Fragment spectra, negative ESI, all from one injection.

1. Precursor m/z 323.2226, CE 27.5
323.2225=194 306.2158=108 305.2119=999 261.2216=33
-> Likely formula C19H32O4 ([M-H]-, ion C19H31O4-). Confidence 0.93.
Candidates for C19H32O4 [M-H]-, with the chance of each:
- CCCCCC=CCC1C(O)CC(=O)C1CCCCCC(=O)O, p=16%
- CCCCCC=CCC1C2CC(OO2)C1CCCCCC(=O)O, p=13%
- 5-butyl-2-(7-carboxyheptyl)cyclohex-3-ene-1-carboxylic acid, CCCCC1C=CC(CCCCCCCC(=O)O)C(C(=O)O)C1, p=9%
- O=C(O)CCCCCCCC1=C(CCCCCCCC(=O)O)C1 (in silico), p=4%
- none of these, p=58%
Annotated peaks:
- m/z 305.2119 C19H29O3- (loss of H2O)
- m/z 323.2225 precursor

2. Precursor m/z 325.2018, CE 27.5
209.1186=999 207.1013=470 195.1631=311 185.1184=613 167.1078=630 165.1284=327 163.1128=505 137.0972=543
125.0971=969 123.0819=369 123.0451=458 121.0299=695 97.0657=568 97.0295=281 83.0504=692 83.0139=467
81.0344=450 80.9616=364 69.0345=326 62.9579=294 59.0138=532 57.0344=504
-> Likely formula C18H30O5 ([M-H]-, ion C18H29O5-). Confidence 0.96.
Annotated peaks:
- m/z 57.0344 C3H5O-
- m/z 59.0138 C2H3O2-
- m/z 69.0345 C4H5O-
- m/z 81.0344 C5H5O-
- m/z 83.0139 C4H3O2-
- m/z 83.0504 C5H7O-
- m/z 97.0295 C5H5O2-
- m/z 97.0657 C6H9O-
- m/z 121.0299 C7H5O2-
- m/z 123.0451 C7H7O2-
- m/z 123.0819 C8H11O-
- m/z 125.0971 C8H13O-
- m/z 137.0972 C9H13O-
- m/z 163.1128 C11H15O-
- m/z 165.1284 C11H17O-
- m/z 167.1078 C10H15O2-
- m/z 185.1184 C10H17O3-
- m/z 209.1186 C12H17O3-

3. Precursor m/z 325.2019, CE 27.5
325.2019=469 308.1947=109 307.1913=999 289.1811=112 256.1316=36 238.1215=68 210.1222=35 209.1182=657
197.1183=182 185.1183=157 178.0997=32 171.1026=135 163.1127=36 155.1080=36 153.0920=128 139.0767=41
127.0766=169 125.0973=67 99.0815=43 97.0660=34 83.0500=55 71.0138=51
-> Likely formula C18H30O5 ([M-H]-, ion C18H29O5-). Confidence 0.99.
Annotated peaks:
- m/z 71.0138 C3H3O2-
- m/z 83.0500 C5H7O-
- m/z 99.0815 C6H11O-
- m/z 125.0973 C8H13O-
- m/z 127.0766 C7H11O2-
- m/z 139.0767 C8H11O2-
- m/z 153.0920 C9H13O2-
- m/z 171.1026 C9H15O3-
- m/z 185.1183 C10H17O3-
- m/z 197.1183 C11H17O3-
- m/z 209.1182 C12H17O3-
- m/z 289.1811 C18H25O3- (loss of 2 H2O)
- m/z 307.1913 C18H27O4- (loss of H2O)
- m/z 325.2019 precursor

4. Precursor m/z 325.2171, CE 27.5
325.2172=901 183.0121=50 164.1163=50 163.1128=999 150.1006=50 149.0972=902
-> Likely formula C22H30O2 ([M-H]-, ion C22H29O2-). Confidence 1.00.
Candidates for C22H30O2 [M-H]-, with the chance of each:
- Cc1cc(Cc2cc(C)cc(C(C)(C)C)c2O)c(O)c(C(C)C)c1, p=19%
- Cc1cc(Cc2cccc(C(C)(C)C)c2O)c(O)c(C(C)(C)C)c1, p=5%
- Cc1cc(Cc2cc(C(C)(C)C)ccc2O)c(O)c(C(C)(C)C)c1, p=4%
- Cc1cc(O)c(C(C)C)cc1Cc1cc(C(C)(C)C)c(O)cc1C, p=3%
- Cc1cc(C(C)(C)C)cc(Cc2cc(C(C)(C)C)ccc2O)c1O (in silico), p=3%
- none of these, p=66%
Annotated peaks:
- m/z 149.0972 C10H13O-
- m/z 163.1128 C11H15O-
- m/z 325.2172 precursor

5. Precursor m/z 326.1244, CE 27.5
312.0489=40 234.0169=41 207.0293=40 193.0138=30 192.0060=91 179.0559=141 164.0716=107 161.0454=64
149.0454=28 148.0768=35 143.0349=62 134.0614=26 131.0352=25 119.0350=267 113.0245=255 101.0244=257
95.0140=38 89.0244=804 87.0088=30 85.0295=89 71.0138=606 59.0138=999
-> Likely formula C15H21NO7 ([M-H]-, ion C15H20NO7-). Confidence 0.98.
Annotated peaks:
- m/z 59.0138 C2H3O2-
- m/z 71.0138 C3H3O2-
- m/z 85.0295 C4H5O2-
- m/z 89.0244 C3H5O3-
- m/z 101.0244 C4H5O3-
- m/z 113.0245 C5H5O3-
- m/z 119.0350 C4H7O4-
- m/z 143.0349 C6H7O4-
- m/z 161.0454 C6H9O5-
- m/z 164.0716 C9H10NO2-
- m/z 179.0559 C6H11O6-
- m/z 207.0293 C10H7O5-

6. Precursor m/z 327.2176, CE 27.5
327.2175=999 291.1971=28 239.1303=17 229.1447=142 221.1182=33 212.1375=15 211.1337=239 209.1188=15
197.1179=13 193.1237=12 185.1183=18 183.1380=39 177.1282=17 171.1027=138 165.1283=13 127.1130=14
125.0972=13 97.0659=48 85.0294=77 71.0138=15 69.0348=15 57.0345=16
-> [M-H]- of FA 18:2;O3, C18H32O5; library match, given at the level the spectrum supports. Compound class: fatty acid.
Annotated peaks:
- m/z 57.0345 C3H5O-
- m/z 71.0138 C3H3O2-
- m/z 85.0294 C4H5O2-
- m/z 97.0659 C6H9O-
- m/z 127.1130 C8H15O-
- m/z 165.1283 C11H17O-
- m/z 171.1027 C9H15O3-
- m/z 177.1282 C12H17O-
- m/z 185.1183 C10H17O3-
- m/z 193.1237 C12H17O2-
- m/z 197.1179 C11H17O3-
- m/z 209.1188 C12H17O3-
- m/z 211.1337 C12H19O3-
- m/z 229.1447 C12H21O4- (loss of C6H10O)
- m/z 291.1971 C18H27O3- (loss of 2 H2O)
- m/z 327.2175 precursor

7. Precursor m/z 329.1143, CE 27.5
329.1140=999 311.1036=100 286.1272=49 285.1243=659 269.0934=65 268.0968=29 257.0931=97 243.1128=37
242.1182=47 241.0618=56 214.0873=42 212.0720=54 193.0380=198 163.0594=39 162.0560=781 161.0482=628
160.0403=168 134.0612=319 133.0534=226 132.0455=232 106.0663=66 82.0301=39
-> Likely formula C17H18N2O5 ([M-H]-, ion C17H17N2O5-). Confidence 0.98.
Annotated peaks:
- m/z 82.0301 C4H4NO-
- m/z 106.0663 C7H8N-
- m/z 132.0455 C8H6NO-
- m/z 133.0534 C8H7NO-•
- m/z 134.0612 C8H8NO-
- m/z 160.0403 C9H6NO2-
- m/z 161.0482 C9H7NO2-•
- m/z 162.0560 C9H8NO2-
- m/z 193.0380 C9H7NO4-•
- m/z 212.0720 C13H10NO2-
- m/z 214.0873 C13H12NO2-
- m/z 241.0618 C13H9N2O3- (loss of C4H8O2)
- m/z 242.1182 C15H16NO2- (loss of C2HNO3)
- m/z 257.0931 C14H13N2O3- (loss of C3H4O2)
- m/z 269.0934 C15H13N2O3- (loss of C2H4O2)
- m/z 285.1243 C16H17N2O3- (loss of CO2)
- m/z 311.1036 C17H15N2O4- (loss of H2O)
- m/z 329.1140 precursor

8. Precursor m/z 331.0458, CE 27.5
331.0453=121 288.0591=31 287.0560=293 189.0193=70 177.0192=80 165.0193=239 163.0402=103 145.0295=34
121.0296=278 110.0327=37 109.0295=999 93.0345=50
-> Composition C16H11O8-; not identified further. Confidence 1.00.
Annotated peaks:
- m/z 93.0345 C6H5O-
- m/z 109.0295 C6H5O2-
- m/z 121.0296 C7H5O2-
- m/z 163.0402 C9H7O3-
- m/z 165.0193 C8H5O4-
- m/z 177.0192 C9H5O4-
- m/z 287.0560 C15H11O6- (loss of CO2)
- m/z 331.0453 precursor

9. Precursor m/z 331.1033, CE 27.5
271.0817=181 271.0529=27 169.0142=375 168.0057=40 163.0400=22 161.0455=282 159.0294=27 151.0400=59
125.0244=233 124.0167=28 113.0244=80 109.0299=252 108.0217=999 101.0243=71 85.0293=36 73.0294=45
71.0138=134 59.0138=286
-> Tentative: Arbutin (C12H16O7, [M+CH3COO]-), OCC1OC(Oc2ccc(O)cc2)C(O)C(O)C1O, or a close isomer. Compound class: Organic oxygen compounds > Organooxygen compounds.
Annotated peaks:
- m/z 59.0138 C2H3O2-
- m/z 71.0138 C3H3O2-
- m/z 73.0294 C3H5O2-
- m/z 85.0293 C4H5O2-
- m/z 101.0243 C4H5O3-
- m/z 108.0217 C6H4O2-•
- m/z 109.0299 C6H5O2-
- m/z 113.0244 C5H5O3-
- m/z 151.0400 C8H7O3-
- m/z 159.0294 C6H7O5-
- m/z 161.0455 C6H9O5-
- m/z 163.0400 C9H7O3-

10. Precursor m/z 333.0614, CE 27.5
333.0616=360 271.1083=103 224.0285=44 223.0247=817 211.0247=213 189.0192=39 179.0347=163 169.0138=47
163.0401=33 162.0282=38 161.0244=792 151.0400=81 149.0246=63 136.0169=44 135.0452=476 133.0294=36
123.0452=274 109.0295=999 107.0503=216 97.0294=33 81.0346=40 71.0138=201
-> Likely formula C16H14O8 ([M-H]-, ion C16H13O8-). Confidence 0.99.
Annotated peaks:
- m/z 71.0138 C3H3O2-
- m/z 81.0346 C5H5O-
- m/z 107.0503 C7H7O-
- m/z 109.0295 C6H5O2-
- m/z 123.0452 C7H7O2-
- m/z 135.0452 C8H7O2-
- m/z 149.0246 C8H5O3-
- m/z 151.0400 C8H7O3-
- m/z 161.0244 C9H5O3-
- m/z 169.0138 C7H5O5-
- m/z 179.0347 C9H7O4-
- m/z 211.0247 C9H7O6-
- m/z 223.0247 C10H7O6-
- m/z 333.0616 precursor

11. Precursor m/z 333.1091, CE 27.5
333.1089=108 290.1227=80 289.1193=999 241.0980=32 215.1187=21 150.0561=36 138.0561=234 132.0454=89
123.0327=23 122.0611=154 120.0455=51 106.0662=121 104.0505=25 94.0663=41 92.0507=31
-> Likely formula C16H18N2O6 ([M-H]-, ion C16H17N2O6-). Confidence 0.98.
Annotated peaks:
- m/z 94.0663 C6H8N-
- m/z 106.0662 C7H8N-
- m/z 120.0455 C7H6NO-
- m/z 122.0611 C7H8NO-
- m/z 132.0454 C8H6NO-
- m/z 138.0561 C7H8NO2-
- m/z 289.1193 C15H17N2O4- (loss of CO2)
- m/z 333.1089 precursor

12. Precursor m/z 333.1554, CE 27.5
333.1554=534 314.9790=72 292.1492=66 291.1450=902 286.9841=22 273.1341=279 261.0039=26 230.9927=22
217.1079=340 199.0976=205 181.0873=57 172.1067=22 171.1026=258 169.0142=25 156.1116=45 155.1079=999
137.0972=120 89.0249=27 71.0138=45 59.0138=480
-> Composition C15H25O8-; not identified further. Confidence 1.00.
Annotated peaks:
- m/z 59.0138 C2H3O2-
- m/z 71.0138 C3H3O2-
- m/z 137.0972 C9H13O-
- m/z 155.1079 C9H15O2-
- m/z 171.1026 C9H15O3-
- m/z 181.0873 C10H13O3-
- m/z 199.0976 C10H15O4-
- m/z 217.1079 C10H17O5-
- m/z 273.1341 C13H21O6- (loss of C2H4O2)
- m/z 291.1450 C13H23O7- (loss of C2H2O)
- m/z 333.1554 precursor

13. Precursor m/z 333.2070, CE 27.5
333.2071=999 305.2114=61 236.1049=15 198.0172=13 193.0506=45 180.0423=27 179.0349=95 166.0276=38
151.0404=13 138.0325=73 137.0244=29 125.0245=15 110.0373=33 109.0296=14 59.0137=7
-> Likely formula C20H30O4 ([M-H]-, ion C20H29O4-). Confidence 0.99.
Candidates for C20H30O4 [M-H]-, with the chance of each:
- CCCCC=CCCCCCCCC1=C(O)C(=O)C(C)=C(O)C1=O (in silico), p=18%
- CCCCC=CCCCCCCCC1=C(O)C(=O)C=C(OC)C1=O, p=6%
- CCCCCCC=CCCCCCCC1=C(O)C(=O)C=C(O)C1=O, p=3%
- none of these, p=73%
Annotated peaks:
- m/z 59.0137 C2H3O2-
- m/z 109.0296 C6H5O2-
- m/z 110.0373 C6H6O2-•
- m/z 125.0245 C6H5O3-
- m/z 137.0244 C7H5O3-
- m/z 138.0325 C7H6O3-•
- m/z 151.0404 C8H7O3-
- m/z 166.0276 C8H6O4-•
- m/z 179.0349 C9H7O4-
- m/z 180.0423 C9H8O4-•
- m/z 193.0506 C10H9O4-
- m/z 236.1049 C13H16O4-•
- m/z 305.2114 C19H29O3- (loss of CO)
- m/z 333.2071 precursor

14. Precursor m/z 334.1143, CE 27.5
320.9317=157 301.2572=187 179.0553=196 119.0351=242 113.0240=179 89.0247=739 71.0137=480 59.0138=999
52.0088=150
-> Composition C13H20NO9-; not identified further. Confidence 0.98.
Annotated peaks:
- m/z 59.0138 C2H3O2-
- m/z 71.0137 C3H3O2-
- m/z 89.0247 C3H5O3-
- m/z 113.0240 C5H5O3-
- m/z 119.0351 C4H7O4-
- m/z 179.0553 C6H11O6-

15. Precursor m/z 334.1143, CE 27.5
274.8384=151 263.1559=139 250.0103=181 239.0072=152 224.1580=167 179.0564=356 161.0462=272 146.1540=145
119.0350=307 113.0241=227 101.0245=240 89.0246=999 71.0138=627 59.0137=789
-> Composition C13H20NO9-; not identified further. Confidence 0.98.
Candidates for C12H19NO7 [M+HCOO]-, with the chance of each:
- Cc1noc(C)c1COC1OC(CO)C(O)C(O)C1O (in silico), p=11%
- OCc1ccc(COC2OC(CO)C(O)C(O)C2O)[nH]1 (in silico), p=3%
- none of these, p=86%
Annotated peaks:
- m/z 59.0137 C2H3O2-
- m/z 71.0138 C3H3O2-
- m/z 89.0246 C3H5O3-
- m/z 101.0245 C4H5O3-
- m/z 113.0241 C5H5O3-
- m/z 119.0350 C4H7O4-
- m/z 161.0462 C6H9O5-
- m/z 179.0564 C6H11O6-

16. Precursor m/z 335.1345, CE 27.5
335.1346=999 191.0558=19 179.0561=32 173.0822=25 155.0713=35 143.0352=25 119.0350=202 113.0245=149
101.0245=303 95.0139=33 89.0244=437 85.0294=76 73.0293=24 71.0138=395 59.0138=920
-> Level 3: related to the [M-H]- ion of 2-methylidene-4-[(2R,3R,4S,5S,6R)-3,4,5-trihydroxy-6-(hydroxymethyl)oxan-2-yl]oxybutanoic acid, C=C(CCOC1OC(CO)C(O)C(O)C1O)C(=O)O, with +C3H6O (+58.0419 Da). Ion C14H23O9-, neutral C14H24O9.
Annotated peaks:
- m/z 59.0138 C2H3O2-
- m/z 71.0138 C3H3O2-
- m/z 73.0293 C3H5O2-
- m/z 85.0294 C4H5O2-
- m/z 89.0244 C3H5O3-
- m/z 95.0139 C5H3O2-
- m/z 101.0245 C4H5O3-
- m/z 113.0245 C5H5O3-
- m/z 119.0350 C4H7O4-
- m/z 143.0352 C6H7O4-
- m/z 155.0713 C8H11O3-
- m/z 173.0822 C8H13O4-
- m/z 335.1346 precursor

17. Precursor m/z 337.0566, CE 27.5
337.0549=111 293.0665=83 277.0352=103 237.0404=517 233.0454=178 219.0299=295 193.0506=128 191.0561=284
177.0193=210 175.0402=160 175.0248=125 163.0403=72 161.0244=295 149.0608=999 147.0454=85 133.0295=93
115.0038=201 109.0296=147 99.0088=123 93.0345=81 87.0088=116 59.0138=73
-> Composition C15H13O9-; not identified further. Confidence 0.99.
Annotated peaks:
- m/z 59.0138 C2H3O2-
- m/z 87.0088 C3H3O3-
- m/z 93.0345 C6H5O-
- m/z 99.0088 C4H3O3-
- m/z 109.0296 C6H5O2-
- m/z 115.0038 C4H3O4-
- m/z 133.0295 C8H5O2-
- m/z 147.0454 C9H7O2-
- m/z 149.0608 C9H9O2-
- m/z 161.0244 C9H5O3-
- m/z 163.0403 C9H7O3-
- m/z 175.0248 C6H7O6-
- m/z 175.0402 C10H7O3-
- m/z 177.0193 C9H5O4-
- m/z 193.0506 C10H9O4-
- m/z 219.0299 C11H7O5-
- m/z 233.0454 C12H9O5-
- m/z 237.0404 C11H9O6-
- m/z 277.0352 C13H9O7- (loss of C2H4O2)
- m/z 293.0665 C14H13O7- (loss of CO2)
- m/z 337.0549 precursor

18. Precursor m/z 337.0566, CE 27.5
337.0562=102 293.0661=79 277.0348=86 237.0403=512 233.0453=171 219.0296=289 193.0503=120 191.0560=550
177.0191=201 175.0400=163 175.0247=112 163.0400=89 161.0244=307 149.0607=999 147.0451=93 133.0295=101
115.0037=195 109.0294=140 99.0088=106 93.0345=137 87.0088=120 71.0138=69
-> Likely formula C15H14O9 ([M-H]-, ion C15H13O9-). Confidence 0.97.
Annotated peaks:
- m/z 71.0138 C3H3O2-
- m/z 87.0088 C3H3O3-
- m/z 93.0345 C6H5O-
- m/z 99.0088 C4H3O3-
- m/z 109.0294 C6H5O2-
- m/z 115.0037 C4H3O4-
- m/z 133.0295 C8H5O2-
- m/z 147.0451 C9H7O2-
- m/z 149.0607 C9H9O2-
- m/z 161.0244 C9H5O3-
- m/z 163.0400 C9H7O3-
- m/z 175.0247 C6H7O6-
- m/z 175.0400 C10H7O3-
- m/z 177.0191 C9H5O4-
- m/z 193.0503 C10H9O4-
- m/z 219.0296 C11H7O5-
- m/z 233.0453 C12H9O5-
- m/z 237.0403 C11H9O6-
- m/z 277.0348 C13H9O7- (loss of C2H4O2)
- m/z 293.0661 C14H13O7- (loss of CO2)
- m/z 337.0562 precursor

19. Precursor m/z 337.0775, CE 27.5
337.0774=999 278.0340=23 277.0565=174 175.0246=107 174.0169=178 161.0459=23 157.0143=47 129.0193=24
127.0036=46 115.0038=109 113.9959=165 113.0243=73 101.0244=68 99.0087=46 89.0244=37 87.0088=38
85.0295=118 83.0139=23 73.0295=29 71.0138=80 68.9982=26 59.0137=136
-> [M-H]- of C12H18O11. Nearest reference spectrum ascorbyl glucoside, OC1C(CO)OC(OC2=C(O)C(C(O)CO)OC2=O)C(O)C1O; the fit is partial, so an isomer is as likely.
Annotated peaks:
- m/z 59.0137 C2H3O2-
- m/z 68.9982 C3HO2-
- m/z 71.0138 C3H3O2-
- m/z 73.0295 C3H5O2-
- m/z 83.0139 C4H3O2-
- m/z 85.0295 C4H5O2-
- m/z 87.0088 C3H3O3-
- m/z 89.0244 C3H5O3-
- m/z 99.0087 C4H3O3-
- m/z 101.0244 C4H5O3-
- m/z 113.0243 C5H5O3-
- m/z 113.9959 C4H2O4-•
- m/z 115.0038 C4H3O4-
- m/z 127.0036 C5H3O4-
- m/z 129.0193 C5H5O4-
- m/z 157.0143 C6H5O5-
- m/z 174.0169 C6H6O6-•
- m/z 277.0565 C10H13O9- (loss of C2H4O2)
- m/z 337.0774 precursor

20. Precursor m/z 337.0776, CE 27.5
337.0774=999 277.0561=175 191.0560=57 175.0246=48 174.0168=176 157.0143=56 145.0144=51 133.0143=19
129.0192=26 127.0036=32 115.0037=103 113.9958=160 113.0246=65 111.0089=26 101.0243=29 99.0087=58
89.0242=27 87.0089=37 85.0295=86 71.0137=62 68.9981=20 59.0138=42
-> [M-H]- of ascorbyl glucoside (C12H18O11); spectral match. O=C1OC(C(O)CO)C(O)=C1OC1OC(CO)C(O)C(O)C1O No standard was run, so an isomer is possible. (Lipids and lipid-like molecules > Fatty Acyls).
Annotated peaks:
- m/z 59.0138 C2H3O2-
- m/z 68.9981 C3HO2-
- m/z 71.0137 C3H3O2-
- m/z 85.0295 C4H5O2-
- m/z 87.0089 C3H3O3-
- m/z 89.0242 C3H5O3-
- m/z 99.0087 C4H3O3-
- m/z 101.0243 C4H5O3-
- m/z 111.0089 C5H3O3-
- m/z 113.0246 C5H5O3-
- m/z 113.9958 C4H2O4-•
- m/z 115.0037 C4H3O4-
- m/z 127.0036 C5H3O4-
- m/z 129.0192 C5H5O4-
- m/z 157.0143 C6H5O5-
- m/z 174.0168 C6H6O6-•
- m/z 277.0561 C10H13O9- (loss of C2H4O2)
- m/z 337.0774 precursor

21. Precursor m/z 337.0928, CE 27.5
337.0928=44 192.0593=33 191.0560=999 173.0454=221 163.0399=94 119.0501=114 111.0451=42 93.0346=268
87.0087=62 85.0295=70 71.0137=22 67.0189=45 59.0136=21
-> Formula C16H18O8, ion [M-H]-. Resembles 1,3,4-trihydroxy-5-[(E)-3-(4-hydroxyphenyl)prop-2-enoyl]oxycyclohexane-1-carboxylic acid (c1(O)ccc(C=CC(=O)OC2CC(O)(C(=O)O)CC(O)C2O)cc1) but not peak for peak; possibly an isomer.
Annotated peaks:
- m/z 93.0346 C6H5O-
- m/z 111.0451 C6H7O2-
- m/z 163.0399 C9H7O3-
- m/z 173.0454 C7H9O5-
- m/z 191.0560 C7H11O6-
- m/z 337.0928 precursor

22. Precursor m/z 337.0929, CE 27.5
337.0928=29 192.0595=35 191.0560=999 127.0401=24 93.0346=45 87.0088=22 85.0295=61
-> Level 3: C16H18O8 | [M-H]- | 1,3,4-trihydroxy-5-[(E)-3-(4-hydroxyphenyl)prop-2-enoyl]oxycyclohexane-1-carboxylic acid or isomer | O=C(C=Cc1ccc(O)cc1)OC1CC(O)(C(=O)O)CC(O)C1O.
Annotated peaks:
- m/z 93.0346 C6H5O-
- m/z 191.0560 C7H11O6-
- m/z 337.0928 precursor

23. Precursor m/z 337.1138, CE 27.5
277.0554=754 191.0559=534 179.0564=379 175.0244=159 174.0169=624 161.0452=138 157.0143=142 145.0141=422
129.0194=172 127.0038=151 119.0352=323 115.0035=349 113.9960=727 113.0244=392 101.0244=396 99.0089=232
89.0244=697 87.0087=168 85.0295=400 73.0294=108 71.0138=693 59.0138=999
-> Composition C13H21O10-; not identified further. Confidence 0.97.
Annotated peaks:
- m/z 59.0138 C2H3O2-
- m/z 71.0138 C3H3O2-
- m/z 73.0294 C3H5O2-
- m/z 85.0295 C4H5O2-
- m/z 87.0087 C3H3O3-
- m/z 89.0244 C3H5O3-
- m/z 99.0089 C4H3O3-
- m/z 101.0244 C4H5O3-
- m/z 113.0244 C5H5O3-
- m/z 113.9960 C4H2O4-•
- m/z 115.0035 C4H3O4-
- m/z 119.0352 C4H7O4-
- m/z 127.0038 C5H3O4-
- m/z 129.0194 C5H5O4-
- m/z 145.0141 C5H5O5-
- m/z 157.0143 C6H5O5-
- m/z 161.0452 C6H9O5-
- m/z 174.0169 C6H6O6-•
- m/z 175.0244 C6H7O6-
- m/z 179.0564 C6H11O6-
- m/z 191.0559 C7H11O6-

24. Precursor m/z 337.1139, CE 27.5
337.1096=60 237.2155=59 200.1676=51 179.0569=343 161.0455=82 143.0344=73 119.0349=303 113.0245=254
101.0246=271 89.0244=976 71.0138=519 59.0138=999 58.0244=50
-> Composition C13H21O10-; not identified further. Confidence 0.97.
Annotated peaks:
- m/z 59.0138 C2H3O2-
- m/z 71.0138 C3H3O2-
- m/z 89.0244 C3H5O3-
- m/z 101.0246 C4H5O3-
- m/z 113.0245 C5H5O3-
- m/z 119.0349 C4H7O4-
- m/z 143.0344 C6H7O4-
- m/z 161.0455 C6H9O5-
- m/z 179.0569 C6H11O6-

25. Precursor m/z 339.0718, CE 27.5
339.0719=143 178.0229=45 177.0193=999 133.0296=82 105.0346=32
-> [M-H]-, C15H16O9, O=c1ccc2cc(OC3OC(CO)C(O)C(O)C3O)c(O)cc2o1, Esculin [level 2] The isomer Cichoriin (O=c1ccc2cc(O)c(OC3OC(CO)C(O)C(O)C3O)cc2o1) fits about as well.
Annotated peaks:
- m/z 105.0346 C7H5O-
- m/z 133.0296 C8H5O2-
- m/z 177.0193 C9H5O4-
- m/z 339.0719 precursor

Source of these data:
Study organism: Bergenia purpurascens
Instrument: Q Exactive
Dataset: Reference metabolome of Bergenia purpurascens, several tissues, redundant spectra removed
